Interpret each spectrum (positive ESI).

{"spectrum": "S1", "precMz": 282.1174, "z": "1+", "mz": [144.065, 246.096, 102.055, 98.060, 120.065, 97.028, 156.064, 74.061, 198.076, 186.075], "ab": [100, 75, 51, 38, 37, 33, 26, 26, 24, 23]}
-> Ion C10H20NO8+, likely [M+H]+ of C10H19NO8; structure open. Eluted at 36.0 min.
Chance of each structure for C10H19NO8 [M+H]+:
0.09 CC(O)C(NCC1(O)OCC(O)C(O)C1O)C(=O)O
0.06 CC(O)C(NCC(=O)C(O)C(O)C(O)CO)C(=O)O
0.06 CC(O)C(NC(C=O)C(O)C(O)C(O)CO)C(=O)O (in silico)
0.04 N-(1-Deoxy-1-fructosyl)threonine, CC(O)C(NCC1(O)OC(CO)C(O)C1O)C(=O)O
0.75 something else
Fragment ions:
74.061: C3H8NO+
97.028: C5H5O2+
98.060: C5H8NO+
102.055: C4H8NO2+
120.065: C4H10NO3+
144.065: C6H10NO3+
186.075: C8H12NO4+ (C2H8O4 lost)
198.076: C9H12NO4+ (CH8O4 lost)
246.096: C10H16NO6+ (2 H2O lost)

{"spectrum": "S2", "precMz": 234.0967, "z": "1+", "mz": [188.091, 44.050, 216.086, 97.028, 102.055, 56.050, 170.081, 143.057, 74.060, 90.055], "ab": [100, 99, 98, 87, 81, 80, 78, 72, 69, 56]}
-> The ion is C9H16NO6+. Likely class: Carboxylic acids and derivatives. Eluted at 36.3 min.
Fragment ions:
44.050: C2H6N+
56.050: C3H6N+
74.060: C3H8NO+
90.055: C3H8NO2+
97.028: C5H5O2+
102.055: C4H8NO2+
170.081: C8H12NO3+ (CH2O2 + H2O lost)
188.091: C8H14NO4+ (CH2O2 lost)
216.086: C9H14NO5+ (H2O lost)

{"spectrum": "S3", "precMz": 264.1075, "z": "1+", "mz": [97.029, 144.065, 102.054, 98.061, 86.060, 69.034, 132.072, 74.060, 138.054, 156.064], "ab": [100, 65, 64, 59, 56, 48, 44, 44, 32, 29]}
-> The ion is C10H18NO7+. Eluted at 36.3 min.
Fragment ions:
69.034: C4H5O+
74.060: C3H8NO+
86.060: C4H8NO+
97.029: C5H5O2+
98.061: C5H8NO+
102.054: C4H8NO2+
138.054: C7H8NO2+
144.065: C6H10NO3+

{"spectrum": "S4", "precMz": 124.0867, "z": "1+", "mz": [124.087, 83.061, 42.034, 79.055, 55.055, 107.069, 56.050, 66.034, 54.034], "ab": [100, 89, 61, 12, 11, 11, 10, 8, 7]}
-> The ion is C6H10N3+. Eluted at 36.3 min.
Fragment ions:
42.034: C2H4N+ (C4H6N2 lost)
54.034: C3H4N+ (C3H6N2 lost)
56.050: C3H6N+ (C3H4N2 lost)
66.034: C4H4N+ (C2H6N2 lost)
83.061: C4H7N2+ (C2H3N lost)
124.087: precursor

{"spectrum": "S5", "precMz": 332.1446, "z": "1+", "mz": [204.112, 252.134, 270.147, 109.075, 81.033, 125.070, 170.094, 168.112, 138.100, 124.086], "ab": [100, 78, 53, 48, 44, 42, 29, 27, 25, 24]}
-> Ion C13H22N3O7+, likely [M+H]+ of C13H21N3O7; structure open. Eluted at 36.1 min.
Chance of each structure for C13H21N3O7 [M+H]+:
0.08 Cn1cnc(CC(NCC(=O)C(O)C(O)C(O)CO)C(=O)O)c1 (in silico)
0.04 Cn1cnc(CC(NCC2(O)OC(CO)C(O)C2O)C(=O)O)c1 (in silico)
0.88 something else
Fragment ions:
81.033: C5H5O+
109.075: C6H9N2+
124.086: C6H10N3+
125.070: C6H9N2O+
168.112: C8H14N3O+
204.112: C11H14N3O+
252.134: C12H18N3O3+ (CH4O4 lost)

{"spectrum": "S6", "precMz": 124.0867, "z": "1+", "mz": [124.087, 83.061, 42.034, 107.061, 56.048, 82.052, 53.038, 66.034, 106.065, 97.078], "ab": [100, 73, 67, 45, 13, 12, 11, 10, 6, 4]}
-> The ion is C6H10N3+. Eluted at 36.3 min.
Fragment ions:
42.034: C2H4N+ (C4H6N2 lost)
53.038: C4H5+ (C2H5N3 lost)
56.048: C3H6N+ (C3H4N2 lost)
66.034: C4H4N+ (C2H6N2 lost)
83.061: C4H7N2+ (C2H3N lost)
107.061: C6H7N2+ (NH3 lost)
124.087: precursor

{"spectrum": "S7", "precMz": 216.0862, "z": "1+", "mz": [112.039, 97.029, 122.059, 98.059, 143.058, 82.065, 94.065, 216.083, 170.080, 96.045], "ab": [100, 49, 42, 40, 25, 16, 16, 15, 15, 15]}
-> The ion is C9H14NO5+. Eluted at 36.0 min.
Fragment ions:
82.065: C5H8N+
94.065: C6H8N+
96.045: C5H6NO+
97.029: C5H5O2+
98.059: C5H8NO+
112.039: C5H6NO2+
122.059: C7H8NO+ (C2H6O4 lost)

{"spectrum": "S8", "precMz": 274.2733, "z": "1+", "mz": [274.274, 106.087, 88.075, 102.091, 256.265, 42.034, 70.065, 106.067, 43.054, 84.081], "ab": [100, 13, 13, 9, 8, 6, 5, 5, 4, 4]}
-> The ion is C16H36NO2+. Eluted at 36.0 min.
Fragment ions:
43.054: C3H7+
256.265: C16H34NO+ (H2O lost)
274.274: precursor

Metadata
Organism: Homo sapiens
MS platform: 6545 Q-TOF LC/MS
This injection: dose: 15 uL injection
Title: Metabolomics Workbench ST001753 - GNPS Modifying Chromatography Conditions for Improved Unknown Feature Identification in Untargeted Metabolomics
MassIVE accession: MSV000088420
